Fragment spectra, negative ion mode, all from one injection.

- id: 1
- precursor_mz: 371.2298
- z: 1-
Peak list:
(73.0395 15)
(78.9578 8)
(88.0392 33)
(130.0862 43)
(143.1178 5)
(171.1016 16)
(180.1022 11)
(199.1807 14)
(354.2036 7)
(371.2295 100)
Ion C17H31N4O5-, likely [M-H]- of C17H32N4O5; structure open. Elutes at 5.6 min. CE 40.
Peak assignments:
  371.2295 C17H31N4O5- (precursor)
  354.2036 C17H28N3O5- (NH3 lost)
  199.1807 C11H23N2O-
  180.1022 C10H14NO2-
  171.1016 C9H15O3-
  143.1178 C7H15N2O-
  130.0862 C6H12NO2-
  88.0392 C3H6NO2-
  73.0395 C2H5N2O-

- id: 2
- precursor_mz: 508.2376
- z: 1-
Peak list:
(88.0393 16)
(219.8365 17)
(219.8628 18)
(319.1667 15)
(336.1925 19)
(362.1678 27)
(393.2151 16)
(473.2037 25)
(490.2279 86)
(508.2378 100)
Ion C21H35N5NaO8-, likely [M+Na-2H]- of C21H37N5O8; structure open. This ion alone may not settle the call. Elutes at 5.6 min. CE 40.
Peak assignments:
  508.2378 C21H35N5NaO8- (precursor)
  490.2279 C21H33N5NaO7- (H2O lost)
  88.0393 C3H6NO2-

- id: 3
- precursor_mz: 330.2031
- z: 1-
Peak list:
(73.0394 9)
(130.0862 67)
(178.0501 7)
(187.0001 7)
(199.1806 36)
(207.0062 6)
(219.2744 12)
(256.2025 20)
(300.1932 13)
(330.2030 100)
Ion C15H28N3O5-, likely [M-H]- of C15H29N3O5; structure open. Elutes at 5.6 min. CE 40.
Peak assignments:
  330.2030 C15H28N3O5- (precursor)
  300.1932 C14H26N3O4- (CH2O lost)
  256.2025 C13H26N3O2- (C2H2O3 lost)
  199.1806 C11H23N2O-
  178.0501 C9H8NO3-
  130.0862 C6H12NO2-
  73.0394 C2H5N2O-

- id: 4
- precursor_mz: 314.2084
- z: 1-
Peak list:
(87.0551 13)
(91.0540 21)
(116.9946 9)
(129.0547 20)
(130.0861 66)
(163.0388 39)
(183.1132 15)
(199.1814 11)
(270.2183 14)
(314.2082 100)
Ion formula C15H28N3O4-; adduct and structure open. Elutes at 5.6 min. CE 40.
Peak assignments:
  314.2082 C15H28N3O4- (precursor)
  270.2183 C14H28N3O2- (CO2 lost)
  199.1814 C11H23N2O-
  183.1132 C9H15N2O2-
  163.0388 C9H7O3-
  130.0861 C6H12NO2-
  129.0547 C6H9O3-
  116.9946 C2HN2O4-
  91.0540 C7H7-
  87.0551 C3H7N2O-

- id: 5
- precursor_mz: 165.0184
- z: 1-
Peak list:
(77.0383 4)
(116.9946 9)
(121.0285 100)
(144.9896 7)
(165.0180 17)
Ion C8H5O4-, likely [M-H]- of C8H6O4; structure open. Elutes at 5.6 min. CE 40.
Peak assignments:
  165.0180 C8H5O4- (precursor)
  121.0285 C7H5O2- (CO2 lost)
  77.0383 C6H5- (C2O4 lost)
Structure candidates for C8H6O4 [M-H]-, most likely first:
  Terephthalic acid, O=C(O)c1ccc(C(=O)O)cc1 (0.28)
  none of these (0.72)

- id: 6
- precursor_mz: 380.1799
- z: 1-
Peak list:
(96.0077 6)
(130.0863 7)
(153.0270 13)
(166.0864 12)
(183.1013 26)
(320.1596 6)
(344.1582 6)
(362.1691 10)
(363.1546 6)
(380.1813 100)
Ion formula C16H27N3NaO6-; adduct and structure open. Likely class: Polypeptides. This ion alone may not settle the call. Elutes at 5.6 min. CE 40.
Peak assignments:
  380.1813 C16H27N3NaO6- (precursor)
  363.1546 C16H24N2NaO6- (NH3 lost)
  362.1691 C16H25N3NaO5- (H2O lost)
  183.1013 C10H15O3-
  166.0864 C9H12NO2-
  153.0270 C4H6N2NaO3-
  130.0863 C6H12NO2-

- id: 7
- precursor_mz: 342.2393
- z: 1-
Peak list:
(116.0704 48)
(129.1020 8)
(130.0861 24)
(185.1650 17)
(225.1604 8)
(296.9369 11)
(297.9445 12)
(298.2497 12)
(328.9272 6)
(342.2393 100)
Ion C17H32N3O4-, likely [M-H]- of C17H33N3O4; structure open. Elutes at 5.6 min. CE 40.
Peak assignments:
  342.2393 C17H32N3O4- (precursor)
  298.2497 C16H32N3O2- (CO2 lost)
  225.1604 C12H21N2O2-
  185.1650 C10H21N2O-
  130.0861 C6H12NO2-
  129.1020 C6H13N2O-
  116.0704 C5H10NO2-

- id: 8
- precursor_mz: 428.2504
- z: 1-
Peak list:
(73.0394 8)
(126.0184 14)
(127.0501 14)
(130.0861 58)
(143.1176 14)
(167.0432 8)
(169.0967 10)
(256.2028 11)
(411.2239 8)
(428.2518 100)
Ion C19H34N5O6-, likely [M-H]- of C19H35N5O6; structure open. Elutes at 5.6 min. CE 40.
Peak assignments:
  428.2518 C19H34N5O6- (precursor)
  411.2239 C19H31N4O6- (NH3 lost)
  169.0967 C8H13N2O2-
  143.1176 C7H15N2O-
  130.0861 C6H12NO2-
  127.0501 C5H7N2O2-
  126.0184 C5H4NO3-
  73.0394 C2H5N2O-

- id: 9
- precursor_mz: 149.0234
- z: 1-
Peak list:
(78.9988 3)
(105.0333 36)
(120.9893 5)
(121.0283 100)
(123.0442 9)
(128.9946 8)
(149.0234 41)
Ion formula C8H5O3-; adduct and structure open. Elutes at 5.6 min. CE 40.
Peak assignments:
  149.0234 C8H5O3- (precursor)
  121.0283 C7H5O2- (CO lost)
  105.0333 C7H5O- (CO2 lost)

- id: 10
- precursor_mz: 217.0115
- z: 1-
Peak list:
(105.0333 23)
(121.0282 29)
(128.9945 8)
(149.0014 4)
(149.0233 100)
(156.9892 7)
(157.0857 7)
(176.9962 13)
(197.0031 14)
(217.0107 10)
Ion formula C9H6NaO5-; adduct and structure open. This ion alone may not settle the call. Elutes at 5.7 min. CE 40.
Peak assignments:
  217.0107 C9H6NaO5- (precursor)
  149.0233 C8H5O3- (CHNaO2 lost)
  121.0282 C7H5O2- (C2HNaO3 lost)

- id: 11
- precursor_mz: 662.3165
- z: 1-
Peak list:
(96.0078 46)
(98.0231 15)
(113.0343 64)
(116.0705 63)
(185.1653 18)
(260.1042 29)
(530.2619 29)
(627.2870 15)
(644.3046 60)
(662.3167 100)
Best formula C37H46FN3O7 as [M-H]-; not identified further. Elutes at 5.7 min. CE 40.
Peak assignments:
  662.3167 C37H45FN3O7- (precursor)
  644.3046 C37H43FN3O6- (H2O lost)
  627.2870 C37H40FN2O6- (H2O + NH3 lost)
  185.1653 C10H21N2O-
  116.0705 C5H10NO2-
  98.0231 C4H4NO2-

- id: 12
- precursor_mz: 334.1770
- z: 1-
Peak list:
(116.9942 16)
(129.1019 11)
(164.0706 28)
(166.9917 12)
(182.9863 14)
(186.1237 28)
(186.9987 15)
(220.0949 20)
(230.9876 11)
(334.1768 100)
Ion C17H24N3O4-, likely [M-H]- of C17H25N3O4; structure open. Elutes at 5.7 min. CE 40.
Peak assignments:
  334.1768 C17H24N3O4- (precursor)
  220.0949 C12H14NO3-
  186.1237 C8H16N3O2-
  164.0706 C9H10NO2-
  129.1019 C6H13N2O-
  116.9942 C2HN2O4-

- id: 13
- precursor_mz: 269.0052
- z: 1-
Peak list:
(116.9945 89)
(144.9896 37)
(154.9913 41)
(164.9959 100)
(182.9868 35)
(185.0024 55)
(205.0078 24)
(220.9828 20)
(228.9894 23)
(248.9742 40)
Ion formula C7H4F7O3-; adduct and structure open. Elutes at 5.7 min. CE 40.
Peak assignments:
  220.9828 C6F7O- (CH4O2 lost)
  205.0078 C6H3F6O- (CHFO2 lost)
  116.9945 C5F3-

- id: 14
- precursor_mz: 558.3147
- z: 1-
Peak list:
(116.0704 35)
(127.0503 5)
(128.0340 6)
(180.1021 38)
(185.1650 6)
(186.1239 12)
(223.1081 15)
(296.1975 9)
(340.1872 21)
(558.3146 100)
Ion C25H44N5O9-, likely [M-H]- of C25H45N5O9; structure open. Elutes at 5.7 min. CE 40.
Peak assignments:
  558.3146 C25H44N5O9- (precursor)
  340.1872 C16H26N3O5-
  223.1081 C11H15N2O3-
  186.1239 C8H16N3O2-
  185.1650 C10H21N2O-
  180.1021 C10H14NO2-
  128.0340 C5H6NO3-
  127.0503 C5H7N2O2-
  116.0704 C5H10NO2-

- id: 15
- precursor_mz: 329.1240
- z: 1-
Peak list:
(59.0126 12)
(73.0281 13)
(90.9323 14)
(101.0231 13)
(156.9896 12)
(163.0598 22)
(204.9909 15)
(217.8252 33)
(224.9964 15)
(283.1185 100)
Ion formula C15H21O8-; adduct and structure open. Elutes at 5.7 min. CE 40.
Peak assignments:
  283.1185 C14H19O6- (CH2O2 lost)
  163.0598 C6H11O5-
  101.0231 C4H5O3-
  73.0281 C3H5O2-
  59.0126 C2H3O2-

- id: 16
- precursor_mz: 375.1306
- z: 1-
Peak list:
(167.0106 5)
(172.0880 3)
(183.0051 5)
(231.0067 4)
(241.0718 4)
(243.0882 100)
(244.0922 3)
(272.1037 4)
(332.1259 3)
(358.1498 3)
Ion formula C17H19N4O6-; adduct and structure open. Elutes at 5.7 min. CE 40.
Peak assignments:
  243.0882 C12H11N4O2-

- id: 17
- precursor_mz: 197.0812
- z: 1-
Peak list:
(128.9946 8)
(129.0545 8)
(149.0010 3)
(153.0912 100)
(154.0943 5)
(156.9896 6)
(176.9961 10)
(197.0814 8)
Ion C10H13O4-, likely [M-H]- of C10H14O4; structure open. Elutes at 5.7 min. CE 40.
Peak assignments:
  197.0814 C10H13O4- (precursor)
  153.0912 C9H13O2- (CO2 lost)
  129.0545 C6H9O3- (C4H4O lost)
Structure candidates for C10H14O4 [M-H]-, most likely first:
  Camphanic acid, CC12CCC(C(=O)O)(OC1=O)C2(C)C (0.22)
  none of these (0.78)

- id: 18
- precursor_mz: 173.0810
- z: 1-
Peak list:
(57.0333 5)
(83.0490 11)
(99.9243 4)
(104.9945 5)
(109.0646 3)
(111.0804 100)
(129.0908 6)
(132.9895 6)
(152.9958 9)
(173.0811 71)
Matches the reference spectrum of Suberic acid. Formula C8H14O4, ion [M-H]-, structure C(=O)(O)CCCCCCC(=O)O. Compound class: Fatty Acyls. Elutes at 5.7 min. CE 40.
Peak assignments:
  173.0811 C8H13O4- (precursor)
  129.0908 C7H13O2- (CO2 lost)
  111.0804 C7H11O- (CH2O3 lost)
  109.0646 C7H9O- (CH2O2 + H2O lost)
  83.0490 C5H7O- (C3H6O3 lost)
  57.0333 C3H5O-

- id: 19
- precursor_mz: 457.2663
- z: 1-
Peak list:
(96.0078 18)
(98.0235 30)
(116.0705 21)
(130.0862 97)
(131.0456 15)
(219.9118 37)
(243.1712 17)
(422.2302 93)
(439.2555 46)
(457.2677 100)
Ion formula C21H37N4O7-; adduct and structure open. Elutes at 5.7 min. CE 40.
Peak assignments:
  457.2677 C21H37N4O7- (precursor)
  439.2555 C21H35N4O6- (H2O lost)
  422.2302 C21H32N3O6- (H2O + NH3 lost)
  131.0456 C4H7N2O3-
  130.0862 C6H12NO2-
  116.0705 C5H10NO2-
  98.0235 C4H4NO2-
  96.0078 C4H2NO2-

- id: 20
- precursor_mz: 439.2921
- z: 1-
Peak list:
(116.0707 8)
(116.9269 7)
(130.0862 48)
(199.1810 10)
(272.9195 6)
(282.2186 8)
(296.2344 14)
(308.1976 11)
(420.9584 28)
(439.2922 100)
Ion C22H39N4O5-, likely [M-H]- of C22H40N4O5; structure open. Elutes at 5.7 min. CE 40.
Peak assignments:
  439.2922 C22H39N4O5- (precursor)
  199.1810 C11H23N2O-
  130.0862 C6H12NO2-
  116.0707 C5H10NO2-

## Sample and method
Organism or sample type: Edwardsiella tarda
Acquired on: Agilent 6470A
Run details: treatment: exogenous L-arginine; material: Bacterial cells; medium: M9 minimal medium; strain: ATCC 15947; time: 5 h; sample source: Wild-type
Title: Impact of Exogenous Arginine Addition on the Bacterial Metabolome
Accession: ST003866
